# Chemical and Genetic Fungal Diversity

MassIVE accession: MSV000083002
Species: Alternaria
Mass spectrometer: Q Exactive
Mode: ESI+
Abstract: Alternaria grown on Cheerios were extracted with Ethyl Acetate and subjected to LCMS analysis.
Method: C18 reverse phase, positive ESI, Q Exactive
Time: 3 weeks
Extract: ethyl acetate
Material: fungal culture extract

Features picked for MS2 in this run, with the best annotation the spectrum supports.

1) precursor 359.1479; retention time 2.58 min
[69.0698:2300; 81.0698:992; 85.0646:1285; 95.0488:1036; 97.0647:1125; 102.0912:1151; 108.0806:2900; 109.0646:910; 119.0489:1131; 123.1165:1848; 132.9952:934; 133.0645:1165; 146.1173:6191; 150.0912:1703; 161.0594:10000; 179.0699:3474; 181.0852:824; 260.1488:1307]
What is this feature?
Composition C20H23O6+; not identified further. Estimated probability 0.98.
Fragment ions: 181.0852 C10H13O3+; 179.0699 C10H11O3+; 161.0594 C10H9O2+; 133.0645 C9H9O+; 123.1165 C9H15+; 119.0489 C8H7O+; 109.0646 C7H9O+; 97.0647 C6H9O+; 95.0488 C6H7O+; 85.0646 C5H9O+; 81.0698 C6H9+; 69.0698 C5H9+

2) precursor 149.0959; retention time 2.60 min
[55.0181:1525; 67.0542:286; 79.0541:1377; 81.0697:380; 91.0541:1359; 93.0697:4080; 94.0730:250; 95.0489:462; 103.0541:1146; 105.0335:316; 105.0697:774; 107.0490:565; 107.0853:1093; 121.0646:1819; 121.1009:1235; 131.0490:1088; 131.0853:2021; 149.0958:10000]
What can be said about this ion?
Composition C10H13O+; not identified further. May be an in-source fragment. Estimated probability 1.00.
Fragment ions: 149.0958 C10H13O+ (precursor); 131.0853 C10H11+ (loss of H2O); 121.1009 C9H13+ (loss of CO); 121.0646 C8H9O+ (loss of C2H4); 107.0853 C8H11+ (loss of C2H2O); 107.0490 C7H7O+ (loss of C3H6); 105.0697 C8H9+ (loss of C2H4O); 105.0335 C7H5O+ (loss of C3H8); 103.0541 C8H7+ (loss of C2H6O); 95.0489 C6H7O+ (loss of C4H6); 93.0697 C7H9+ (loss of C3H4O); 91.0541 C7H7+ (loss of C3H6O); 81.0697 C6H9+ (loss of C4H4O); 79.0541 C6H7+ (loss of C4H6O); 67.0542 C5H7+ (loss of C5H6O); 55.0181 C3H3O+ (loss of C7H10)

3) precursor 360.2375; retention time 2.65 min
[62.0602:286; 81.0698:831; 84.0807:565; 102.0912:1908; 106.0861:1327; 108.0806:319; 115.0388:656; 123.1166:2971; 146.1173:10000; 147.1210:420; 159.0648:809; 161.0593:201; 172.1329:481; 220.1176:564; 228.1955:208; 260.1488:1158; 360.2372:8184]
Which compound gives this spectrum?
Ion C18H34NO6+, likely [M+H]+ of C18H33NO6; structure open. Estimated probability 0.97.
Candidates for C18H33NO6 [M+H]+, with the chance of each: COC(=O)CCC(=O)OC1CC(C)(C)N(OCC(C)(C)O)C(C)(C)C1 0.04; CC(C)(O)CON1C(C)(C)CC(OC(=O)CCCC(=O)O)CC1(C)C 0.03; CC1(C)CC(O)CC(C)(C)N1CCOCCOC(=O)CCCC(=O)O (in silico) 0.03; something else 0.90
Fragment ions: 360.2372 C18H34NO6+ (precursor); 260.1488 C12H22NO5+; 220.1176 C9H18NO5+; 172.1329 C9H18NO2+; 159.0648 C7H11O4+; 146.1173 C7H16NO2+; 123.1166 C9H15+; 115.0388 C5H7O3+; 106.0861 C4H12NO2+; 102.0912 C5H12NO+; 84.0807 C5H10N+; 81.0698 C6H9+

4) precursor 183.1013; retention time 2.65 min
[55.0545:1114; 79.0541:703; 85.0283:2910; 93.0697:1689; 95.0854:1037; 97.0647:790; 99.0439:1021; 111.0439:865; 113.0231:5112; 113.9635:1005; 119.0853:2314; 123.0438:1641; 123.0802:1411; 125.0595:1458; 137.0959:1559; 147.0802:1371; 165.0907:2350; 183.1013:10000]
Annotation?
Composition C10H15O3+; not identified further. Estimated probability 1.00.
Fragment ions: 183.1013 C10H15O3+ (precursor); 165.0907 C10H13O2+ (loss of H2O); 147.0802 C10H11O+ (loss of 2 H2O); 137.0959 C9H13O+ (loss of CH2O2); 125.0595 C7H9O2+ (loss of C3H6O); 123.0802 C8H11O+ (loss of C2H4O2); 123.0438 C7H7O2+ (loss of C3H8O); 119.0853 C9H11+ (loss of CH2O2 + H2O); 113.0231 C5H5O3+ (loss of C5H10); 111.0439 C6H7O2+ (loss of C4H8O); 99.0439 C5H7O2+ (loss of C5H8O); 97.0647 C6H9O+ (loss of C4H6O2); 95.0854 C7H11+ (loss of C3H4O3); 93.0697 C7H9+ (loss of C3H6O3); 85.0283 C4H5O2+ (loss of C6H10O); 79.0541 C6H7+; 55.0545 C4H7+

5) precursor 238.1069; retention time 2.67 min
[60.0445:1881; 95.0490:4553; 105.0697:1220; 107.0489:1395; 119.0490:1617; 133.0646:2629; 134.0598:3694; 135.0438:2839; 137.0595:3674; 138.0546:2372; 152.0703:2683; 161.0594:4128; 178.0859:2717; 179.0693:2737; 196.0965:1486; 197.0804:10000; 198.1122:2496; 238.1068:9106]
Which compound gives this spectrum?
Composition C12H16NO4+; not identified further. Estimated probability 0.99.
Fragment ions: 238.1068 C12H16NO4+ (precursor); 197.0804 C10H13O4+ (loss of C2H3N); 196.0965 C10H14NO3+ (loss of C2H2O); 179.0693 C10H11O3+ (loss of C2H5NO); 178.0859 C10H12NO2+ (loss of C2H4O2); 161.0594 C10H9O2+ (loss of C2H7NO2); 152.0703 C8H10NO2+ (loss of C4H6O2); 138.0546 C7H8NO2+; 137.0595 C8H9O2+; 135.0438 C8H7O2+; 134.0598 C8H8NO+; 133.0646 C9H9O+; 119.0490 C8H7O+; 107.0489 C7H7O+; 105.0697 C8H9+; 95.0490 C6H7O+; 60.0445 C2H6NO+

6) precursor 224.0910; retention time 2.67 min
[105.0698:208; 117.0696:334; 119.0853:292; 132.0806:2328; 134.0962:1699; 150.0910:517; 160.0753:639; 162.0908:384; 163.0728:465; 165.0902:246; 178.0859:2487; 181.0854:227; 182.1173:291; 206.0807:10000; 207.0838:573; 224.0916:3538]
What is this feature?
Ion C11H14NO4+, likely [M+H]+ of C11H13NO4; structure open. Estimated probability 0.84.
Fragment ions: 224.0916 C11H14NO4+ (precursor); 206.0807 C11H12NO3+ (loss of H2O); 178.0859 C10H12NO2+ (loss of CH2O2); 160.0753 C10H10NO+ (loss of CH2O2 + H2O); 150.0910 C9H12NO+ (loss of C2H2O3); 134.0962 C9H12N+ (loss of C2H2O4); 132.0806 C9H10N+ (loss of C2H4O4)

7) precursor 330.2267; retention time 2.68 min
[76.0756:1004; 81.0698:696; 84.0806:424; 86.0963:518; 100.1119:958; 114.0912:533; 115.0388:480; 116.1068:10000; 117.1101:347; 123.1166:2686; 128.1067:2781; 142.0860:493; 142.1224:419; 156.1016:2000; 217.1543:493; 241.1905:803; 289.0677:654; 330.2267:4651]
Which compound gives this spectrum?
Ion C17H32NO5+, likely [M+H]+ of C17H31NO5; structure open. Likely class: Fatty Acyls. Estimated probability 0.92.
Candidates for C17H31NO5 [M+H]+, with the chance of each: COCCN1C(C)(C)CC(OC(=O)CCCC(=O)O)CC1(C)C (in silico) 0.09; COCCN1C(C)(C)CC(OC(=O)CCC(=O)OC)CC1(C)C (in silico) 0.06; something else 0.85
Fragment ions: 330.2267 C17H32NO5+ (precursor); 156.1016 C8H14NO2+; 142.1224 C8H16NO+; 142.0860 C7H12NO2+; 128.1067 C7H14NO+; 123.1166 C9H15+; 116.1068 C6H14NO+; 115.0388 C5H7O3+; 114.0912 C6H12NO+; 100.1119 C6H14N+; 86.0963 C5H12N+; 84.0806 C5H10N+; 81.0698 C6H9+; 76.0756 C3H10NO+

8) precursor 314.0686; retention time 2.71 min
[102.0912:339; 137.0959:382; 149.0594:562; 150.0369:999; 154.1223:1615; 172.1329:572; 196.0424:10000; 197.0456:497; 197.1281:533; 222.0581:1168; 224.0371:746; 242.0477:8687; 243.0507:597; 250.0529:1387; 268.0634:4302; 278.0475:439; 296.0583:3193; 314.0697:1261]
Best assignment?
Ion C13H16NO6S+, likely [M+H]+ of C13H15NO6S; structure open. Estimated probability 0.98.
Fragment ions: 314.0697 C13H16NO6S+ (precursor); 296.0583 C13H14NO5S+ (loss of H2O); 278.0475 C13H12NO4S+ (loss of 2 H2O); 268.0634 C12H14NO4S+ (loss of CH2O2); 250.0529 C12H12NO3S+ (loss of CH2O2 + H2O); 242.0477 C10H12NO4S+ (loss of C3H4O2); 224.0371 C10H10NO3S+ (loss of C3H6O3); 222.0581 C11H12NO2S+ (loss of C2H4O4); 196.0424 C9H10NO2S+; 150.0369 C8H8NS+; 149.0594 C9H9O2+

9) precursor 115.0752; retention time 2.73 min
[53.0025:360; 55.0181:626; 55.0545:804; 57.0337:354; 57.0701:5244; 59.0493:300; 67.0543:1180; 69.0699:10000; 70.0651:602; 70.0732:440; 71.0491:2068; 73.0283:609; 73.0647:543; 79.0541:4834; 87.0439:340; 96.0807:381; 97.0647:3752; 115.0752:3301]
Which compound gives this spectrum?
Composition C6H11O2+; not identified further. Estimated probability 1.00.
Fragment ions: 115.0752 C6H11O2+ (precursor); 97.0647 C6H9O+ (loss of H2O); 79.0541 C6H7+ (loss of 2 H2O); 73.0647 C4H9O+ (loss of C2H2O); 73.0283 C3H5O2+ (loss of C3H6); 71.0491 C4H7O+ (loss of C2H4O); 69.0699 C5H9+ (loss of CH2O2); 67.0543 C5H7+ (loss of CH4O2); 57.0701 C4H9+ (loss of C2H2O2); 55.0545 C4H7+ (loss of C2H4O2); 55.0181 C3H3O+ (loss of C3H8O)

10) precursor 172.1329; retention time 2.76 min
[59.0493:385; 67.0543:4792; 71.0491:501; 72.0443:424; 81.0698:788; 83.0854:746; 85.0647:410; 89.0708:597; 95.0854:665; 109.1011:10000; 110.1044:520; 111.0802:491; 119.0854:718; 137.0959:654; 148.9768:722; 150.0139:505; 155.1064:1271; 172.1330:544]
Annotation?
Composition C9H18NO2+; not identified further. Estimated probability 1.00.
Fragment ions: 172.1330 C9H18NO2+ (precursor); 155.1064 C9H15O2+ (loss of NH3); 137.0959 C9H13O+ (loss of H2O + NH3); 119.0854 C9H11+ (loss of 2 H2O + NH3); 111.0802 C7H11O+ (loss of C2H7NO); 109.1011 C8H13+ (loss of CH5NO2); 95.0854 C7H11+ (loss of C2H7NO2); 85.0647 C5H9O+ (loss of C4H9NO); 83.0854 C6H11+ (loss of C3H7NO2); 81.0698 C6H9+ (loss of C3H9NO2); 71.0491 C4H7O+; 67.0543 C5H7+

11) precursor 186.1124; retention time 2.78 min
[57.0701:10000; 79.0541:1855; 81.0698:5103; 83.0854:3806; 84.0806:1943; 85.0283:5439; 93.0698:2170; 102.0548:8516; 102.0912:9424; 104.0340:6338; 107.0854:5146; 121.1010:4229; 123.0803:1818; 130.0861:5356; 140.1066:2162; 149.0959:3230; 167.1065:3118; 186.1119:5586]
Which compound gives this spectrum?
Composition C9H16NO3+; not identified further. Estimated probability 0.93.
Fragment ions: 186.1119 C9H16NO3+ (precursor); 140.1066 C8H14NO+ (loss of CH2O2); 130.0861 C6H12NO2+ (loss of C3H4O); 123.0803 C8H11O+ (loss of CH5NO2); 107.0854 C8H11+ (loss of CH5NO3); 104.0340 C3H6NO3+ (loss of C6H10); 102.0912 C5H12NO+ (loss of C4H4O2); 102.0548 C4H8NO2+ (loss of C5H8O); 93.0698 C7H9+ (loss of C2H7NO3); 85.0283 C4H5O2+; 84.0806 C5H10N+; 83.0854 C6H11+; 81.0698 C6H9+; 79.0541 C6H7+; 57.0701 C4H9+

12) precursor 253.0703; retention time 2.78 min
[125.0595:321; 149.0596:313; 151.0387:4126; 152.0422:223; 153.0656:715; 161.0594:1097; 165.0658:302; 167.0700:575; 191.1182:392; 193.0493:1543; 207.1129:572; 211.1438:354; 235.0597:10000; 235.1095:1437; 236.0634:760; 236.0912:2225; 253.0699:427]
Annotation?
Ion C12H13O6+, likely [M+H]+ of C12H12O6; structure open. Estimated probability 0.96.
Candidates for C12H12O6 [M+H]+, with the chance of each: Cc1cc(O)cc2c1C(=O)CC(O)(CC(=O)O)O2 (in silico) 0.10; 5-(2,4-dihydroxy-6-methylphenyl)-3,5-dioxopentanoic acid, Cc1cc(O)cc(O)c1C(=O)CC(=O)CC(=O)O 0.06; CC1(O)CC(=O)c2c(CC(=O)O)cc(O)cc2O1 (in silico) 0.06; something else 0.78
Fragment ions: 253.0699 C12H13O6+ (precursor); 235.0597 C12H11O5+ (loss of H2O); 193.0493 C10H9O4+ (loss of C2H4O2); 167.0700 C9H11O3+ (loss of C3H2O3); 161.0594 C10H9O2+ (loss of C2H4O4); 151.0387 C8H7O3+

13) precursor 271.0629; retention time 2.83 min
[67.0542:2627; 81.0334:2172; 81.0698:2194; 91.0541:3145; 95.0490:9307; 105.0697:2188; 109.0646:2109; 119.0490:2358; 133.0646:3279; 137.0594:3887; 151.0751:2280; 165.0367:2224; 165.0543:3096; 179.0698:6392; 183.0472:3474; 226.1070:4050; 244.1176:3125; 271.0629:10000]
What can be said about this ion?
Composition C12H15O5S+; not identified further. Estimated probability 0.96.
Fragment ions: 271.0629 C12H15O5S+ (precursor); 183.0472 C9H11O2S+ (loss of C3H4O3); 179.0698 C10H11O3+ (loss of C2H4O2S); 165.0543 C9H9O3+; 165.0367 C9H9OS+; 151.0751 C9H11O2+; 137.0594 C8H9O2+; 133.0646 C9H9O+; 119.0490 C8H7O+; 109.0646 C7H9O+; 105.0697 C8H9+; 95.0490 C6H7O+; 91.0541 C7H7+; 81.0698 C6H9+; 81.0334 C5H5O+; 67.0542 C5H7+

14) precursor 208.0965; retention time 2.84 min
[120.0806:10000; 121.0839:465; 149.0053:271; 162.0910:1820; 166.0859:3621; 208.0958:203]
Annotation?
Neutral formula C11H13NO3 ([M+H]+); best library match N-acetylphenylalanine, SMILES CC(=O)NC(Cc1ccccc1)C(=O)O. Compound class: Carboxylic acids and derivatives.
Fragment ions: 208.0958 C11H14NO3+ (precursor); 166.0859 C9H12NO2+ (loss of C2H2O); 162.0910 C10H12NO+ (loss of CH2O2); 120.0806 C8H10N+ phenylalanine immonium

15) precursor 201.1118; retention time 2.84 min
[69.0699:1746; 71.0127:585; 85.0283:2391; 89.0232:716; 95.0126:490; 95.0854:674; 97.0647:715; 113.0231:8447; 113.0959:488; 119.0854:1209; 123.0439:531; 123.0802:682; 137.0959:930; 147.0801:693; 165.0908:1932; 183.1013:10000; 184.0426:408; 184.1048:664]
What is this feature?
Composition C10H17O4+; not identified further. Estimated probability 1.00.
Fragment ions: 183.1013 C10H15O3+ (loss of H2O); 165.0908 C10H13O2+ (loss of 2 H2O); 147.0801 C10H11O+ (loss of 3 H2O); 137.0959 C9H13O+ (loss of CH2O2 + H2O); 123.0802 C8H11O+ (loss of C2H6O3); 123.0439 C7H7O2+ (loss of C3H10O2); 119.0854 C9H11+ (loss of CH6O4); 113.0959 C7H13O+ (loss of C3H4O3); 113.0231 C5H5O3+ (loss of C5H12O); 97.0647 C6H9O+; 95.0854 C7H11+; 95.0126 C5H3O2+; 89.0232 C3H5O3+; 85.0283 C4H5O2+; 71.0127 C3H3O2+; 69.0699 C5H9+

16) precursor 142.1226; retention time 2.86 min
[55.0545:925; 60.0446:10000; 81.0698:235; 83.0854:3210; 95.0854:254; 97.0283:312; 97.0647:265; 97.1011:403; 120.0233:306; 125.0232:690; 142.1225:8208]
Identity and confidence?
Ion C8H16NO+, likely [M+H]+ of C8H15NO; structure open. Estimated probability 0.93.
Candidates for C8H15NO [M+H]+, with the chance of each: N-Cyclohexylacetamide, CC(=O)NC1CCCCC1 0.47; something else 0.53
Fragment ions: 142.1225 C8H16NO+ (precursor); 97.1011 C7H13+ (loss of CH3NO); 83.0854 C6H11+ (loss of C2H5NO); 60.0446 C2H6NO+ (loss of C6H10); 55.0545 C4H7+ (loss of C4H9NO)

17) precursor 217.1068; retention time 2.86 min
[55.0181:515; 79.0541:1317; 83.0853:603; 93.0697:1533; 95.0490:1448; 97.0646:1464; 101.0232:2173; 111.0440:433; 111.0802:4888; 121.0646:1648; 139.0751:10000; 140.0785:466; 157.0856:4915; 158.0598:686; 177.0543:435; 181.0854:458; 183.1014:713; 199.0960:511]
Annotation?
Composition C10H17O5+; not identified further. Estimated probability 1.00.
Fragment ions: 199.0960 C10H15O4+ (loss of H2O); 181.0854 C10H13O3+ (loss of 2 H2O); 157.0856 C8H13O3+ (loss of C2H4O2); 139.0751 C8H11O2+ (loss of C2H6O3); 121.0646 C8H9O+ (loss of C2H8O4); 111.0802 C7H11O+; 111.0440 C6H7O2+; 101.0232 C4H5O3+; 97.0646 C6H9O+; 95.0490 C6H7O+; 93.0697 C7H9+; 83.0853 C6H11+; 79.0541 C6H7+; 55.0181 C3H3O+

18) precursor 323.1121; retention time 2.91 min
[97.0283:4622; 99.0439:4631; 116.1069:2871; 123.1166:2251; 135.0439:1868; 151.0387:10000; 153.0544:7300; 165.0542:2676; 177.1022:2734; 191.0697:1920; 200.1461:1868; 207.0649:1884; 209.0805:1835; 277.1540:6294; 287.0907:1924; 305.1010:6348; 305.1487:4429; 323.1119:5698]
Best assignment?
Formula only (level 4): C16H18O7, [M+H]+.
Fragment ions: 323.1119 C16H19O7+ (precursor); 305.1010 C16H17O6+ (loss of H2O); 287.0907 C16H15O5+ (loss of 2 H2O); 209.0805 C11H13O4+; 207.0649 C11H11O4+; 191.0697 C11H11O3+; 165.0542 C9H9O3+; 153.0544 C8H9O3+; 151.0387 C8H7O3+; 135.0439 C8H7O2+; 123.1166 C9H15+; 99.0439 C5H7O2+; 97.0283 C5H5O2+

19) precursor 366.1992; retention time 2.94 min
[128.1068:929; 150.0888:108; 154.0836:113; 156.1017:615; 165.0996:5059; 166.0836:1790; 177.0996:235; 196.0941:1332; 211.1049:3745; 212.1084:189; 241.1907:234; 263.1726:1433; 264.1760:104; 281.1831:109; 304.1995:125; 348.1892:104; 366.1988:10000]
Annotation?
Ion C16H29N3NaO5+, likely [M+Na]+ of C16H29N3O5; structure open. Estimated probability 0.99.
Fragment ions: 366.1988 C16H29N3NaO5+ (precursor); 263.1726 C13H24N2NaO2+; 241.1907 C13H25N2O2+; 211.1049 C8H16N2NaO3+; 196.0941 C8H15NNaO3+; 177.0996 C8H14N2NaO+; 166.0836 C7H13NNaO2+; 165.0996 C7H14N2NaO+; 156.1017 C8H14NO2+; 128.1068 C7H14NO+

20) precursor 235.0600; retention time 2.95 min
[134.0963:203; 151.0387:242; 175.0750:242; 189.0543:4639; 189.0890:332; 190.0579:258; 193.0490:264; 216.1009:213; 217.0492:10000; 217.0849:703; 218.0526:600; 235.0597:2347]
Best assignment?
Ion C12H11O5+, likely [M+H]+ of C12H10O5; structure open. Estimated probability 0.94.
Candidates for C12H10O5 [M+H]+, with the chance of each: Cc1cc(=O)c2c(CC(=O)O)cc(O)cc2o1 0.12; Anhydrobrazilic Acid, COc1ccc2c(=O)c(CC(=O)O)coc2c1 0.08; 6-acetyl-5,7-dihydroxy-2-methylchromen-4-one, CC(=O)c1c(O)cc2oc(C)cc(=O)c2c1O 0.04; something else 0.76
Fragment ions: 235.0597 C12H11O5+ (precursor); 217.0492 C12H9O4+ (loss of H2O); 189.0543 C11H9O3+ (loss of CH2O2)

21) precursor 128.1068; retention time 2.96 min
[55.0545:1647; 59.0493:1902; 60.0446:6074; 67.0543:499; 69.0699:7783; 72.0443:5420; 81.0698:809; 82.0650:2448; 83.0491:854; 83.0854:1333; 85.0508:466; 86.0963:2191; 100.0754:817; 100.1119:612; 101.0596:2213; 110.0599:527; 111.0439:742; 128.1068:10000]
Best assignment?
Composition C7H14NO+; not identified further. Estimated probability 1.00.
Fragment ions: 128.1068 C7H14NO+ (precursor); 100.1119 C6H14N+ (loss of CO); 100.0754 C5H10NO+ (loss of C2H4); 86.0963 C5H12N+ (loss of C2H2O); 83.0854 C6H11+ (loss of CH3NO); 83.0491 C5H7O+ (loss of C2H7N); 82.0650 C5H8N+ (loss of C2H6O); 81.0698 C6H9+ (loss of CH5NO); 72.0443 C3H6NO+ (loss of C4H8); 69.0699 C5H9+ (loss of C2H5NO); 67.0543 C5H7+ (loss of C2H7NO); 60.0446 C2H6NO+ (loss of C5H8); 59.0493 C3H7O+ (loss of C4H7N); 55.0545 C4H7+ (loss of C3H7NO)

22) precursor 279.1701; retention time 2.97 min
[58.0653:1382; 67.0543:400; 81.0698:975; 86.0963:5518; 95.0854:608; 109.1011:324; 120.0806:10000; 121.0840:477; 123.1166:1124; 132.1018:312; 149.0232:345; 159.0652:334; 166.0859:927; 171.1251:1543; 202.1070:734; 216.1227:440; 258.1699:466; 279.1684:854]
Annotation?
Ion C15H23N2O3+, likely [M+H]+ of C15H22N2O3; structure open. Estimated probability 0.99.
Fragment ions: 279.1684 C15H23N2O3+ (precursor); 166.0859 C9H12NO2+; 123.1166 C9H15+; 120.0806 C8H10N+; 95.0854 C7H11+; 86.0963 C5H12N+; 81.0698 C6H9+; 67.0543 C5H7+; 58.0653 C3H8N+

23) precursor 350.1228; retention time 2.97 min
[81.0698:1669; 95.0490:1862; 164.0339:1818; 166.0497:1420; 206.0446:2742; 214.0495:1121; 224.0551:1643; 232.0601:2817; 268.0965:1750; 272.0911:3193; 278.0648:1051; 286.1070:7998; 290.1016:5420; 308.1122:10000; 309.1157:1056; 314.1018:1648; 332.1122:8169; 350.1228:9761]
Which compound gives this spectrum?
Ion C17H20NO7+, likely [M+H]+ of C17H19NO7; structure open. Estimated probability 0.95.
Fragment ions: 350.1228 C17H20NO7+ (precursor); 332.1122 C17H18NO6+ (loss of H2O); 314.1018 C17H16NO5+ (loss of 2 H2O); 308.1122 C15H18NO6+ (loss of C2H2O); 290.1016 C15H16NO5+ (loss of C2H4O2); 286.1070 C16H16NO4+ (loss of CH2O2 + H2O); 278.0648 C13H12NO6+ (loss of C4H8O); 272.0911 C15H14NO4+ (loss of C2H6O3); 268.0965 C16H14NO3+ (loss of CH6O4); 232.0601 C12H10NO4+; 224.0551 C10H10NO5+; 214.0495 C12H8NO3+; 206.0446 C10H8NO4+; 166.0497 C8H8NO3+; 164.0339 C8H6NO3+; 95.0490 C6H7O+; 81.0698 C6H9+

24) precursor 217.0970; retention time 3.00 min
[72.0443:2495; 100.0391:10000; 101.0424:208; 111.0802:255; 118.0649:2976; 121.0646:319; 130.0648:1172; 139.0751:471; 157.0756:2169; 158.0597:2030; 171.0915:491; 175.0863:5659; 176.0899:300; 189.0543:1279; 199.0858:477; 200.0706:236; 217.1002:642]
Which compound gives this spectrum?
Composition C12H13N2O2+; not identified further. Estimated probability 1.00.
Fragment ions: 199.0858 C12H11N2O+ (loss of H2O); 175.0863 C10H11N2O+ (loss of C2H2O); 171.0915 C11H11N2+ (loss of CH2O2); 158.0597 C10H8NO+ (loss of C2H5NO); 157.0756 C10H9N2+ (loss of C2H4O2); 139.0751 C8H11O2+ (loss of C4H2N2); 130.0648 C9H8N+ (loss of C3H5NO2); 118.0649 C8H8N+ (loss of C4H5NO2); 100.0391 C4H6NO2+; 72.0443 C3H6NO+

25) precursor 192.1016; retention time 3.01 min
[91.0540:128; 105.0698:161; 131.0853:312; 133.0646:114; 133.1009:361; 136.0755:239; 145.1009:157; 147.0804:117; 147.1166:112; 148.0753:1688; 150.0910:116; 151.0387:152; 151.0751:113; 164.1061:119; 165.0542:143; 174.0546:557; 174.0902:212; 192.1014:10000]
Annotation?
Composition C11H14NO2+; not identified further. Estimated probability 1.00.
Fragment ions: 192.1014 C11H14NO2+ (precursor); 174.0902 C11H12NO+ (loss of H2O); 164.1061 C10H14NO+ (loss of CO); 151.0751 C9H11O2+ (loss of C2H3N); 150.0910 C9H12NO+ (loss of C2H2O); 148.0753 C9H10NO+ (loss of C2H4O); 147.0804 C10H11O+ (loss of CH3NO); 136.0755 C8H10NO+ (loss of C3H4O); 133.1009 C10H13+ (loss of CHNO2); 133.0646 C9H9O+ (loss of C2H5NO); 131.0853 C10H11+ (loss of CH3NO2); 105.0698 C8H9+ (loss of C3H5NO2); 91.0540 C7H7+

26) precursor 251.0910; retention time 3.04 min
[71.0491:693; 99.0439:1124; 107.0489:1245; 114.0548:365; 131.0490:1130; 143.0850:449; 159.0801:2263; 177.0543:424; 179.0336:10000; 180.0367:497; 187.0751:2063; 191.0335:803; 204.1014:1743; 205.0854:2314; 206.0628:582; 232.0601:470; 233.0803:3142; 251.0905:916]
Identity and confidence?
Composition C13H15O5+; not identified further. Estimated probability 1.00.
Fragment ions: 251.0905 C13H15O5+ (precursor); 233.0803 C13H13O4+ (loss of H2O); 205.0854 C12H13O3+ (loss of CH2O2); 191.0335 C10H7O4+ (loss of C3H8O); 187.0751 C12H11O2+ (loss of CH2O2 + H2O); 179.0336 C9H7O4+ (loss of C4H8O); 177.0543 C10H9O3+ (loss of C3H6O2); 159.0801 C11H11O+ (loss of C2H4O4); 143.0850 C11H11+; 131.0490 C9H7O+; 107.0489 C7H7O+; 99.0439 C5H7O2+; 71.0491 C4H7O+

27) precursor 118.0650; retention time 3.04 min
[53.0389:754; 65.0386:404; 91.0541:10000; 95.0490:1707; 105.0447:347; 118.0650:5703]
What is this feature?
Composition C8H8N+; not identified further. May be an in-source fragment. Estimated probability 1.00.
Fragment ions: 118.0650 C8H8N+ (precursor); 91.0541 C7H7+ (loss of HCN); 65.0386 C5H5+ (loss of C3H3N); 53.0389 C4H5+ (loss of C4H3N)

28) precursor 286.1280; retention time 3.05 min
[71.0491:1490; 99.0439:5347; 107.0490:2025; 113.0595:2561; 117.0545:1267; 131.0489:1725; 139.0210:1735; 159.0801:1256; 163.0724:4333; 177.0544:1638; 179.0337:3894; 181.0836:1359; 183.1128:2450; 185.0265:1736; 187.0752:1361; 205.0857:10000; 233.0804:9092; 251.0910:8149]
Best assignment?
Ion C13H20NO6+, likely [M+NH4]+ of C13H16O6; structure open. Estimated probability 0.97.
Fragment ions: 251.0910 C13H15O5+ (loss of H2O + NH3); 233.0804 C13H13O4+ (loss of 2 H2O + NH3); 205.0857 C12H13O3+ (loss of CH7NO3); 187.0752 C12H11O2+ (loss of CH9NO4); 177.0544 C10H9O3+; 159.0801 C11H11O+; 131.0489 C9H7O+; 117.0545 C5H9O3+; 113.0595 C6H9O2+; 107.0490 C7H7O+; 99.0439 C5H7O2+; 71.0491 C4H7O+

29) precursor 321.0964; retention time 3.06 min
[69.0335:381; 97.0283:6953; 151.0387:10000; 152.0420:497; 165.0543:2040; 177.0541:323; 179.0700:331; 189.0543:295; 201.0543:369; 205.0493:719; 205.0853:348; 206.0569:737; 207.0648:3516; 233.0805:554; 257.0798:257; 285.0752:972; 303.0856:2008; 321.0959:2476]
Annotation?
Composition C16H17O7+; not identified further. Estimated probability 0.99.
Fragment ions: 321.0959 C16H17O7+ (precursor); 303.0856 C16H15O6+ (loss of H2O); 285.0752 C16H13O5+ (loss of 2 H2O); 233.0805 C13H13O4+ (loss of C3H4O3); 207.0648 C11H11O4+; 205.0493 C11H9O4+; 165.0543 C9H9O3+; 151.0387 C8H7O3+; 97.0283 C5H5O2+
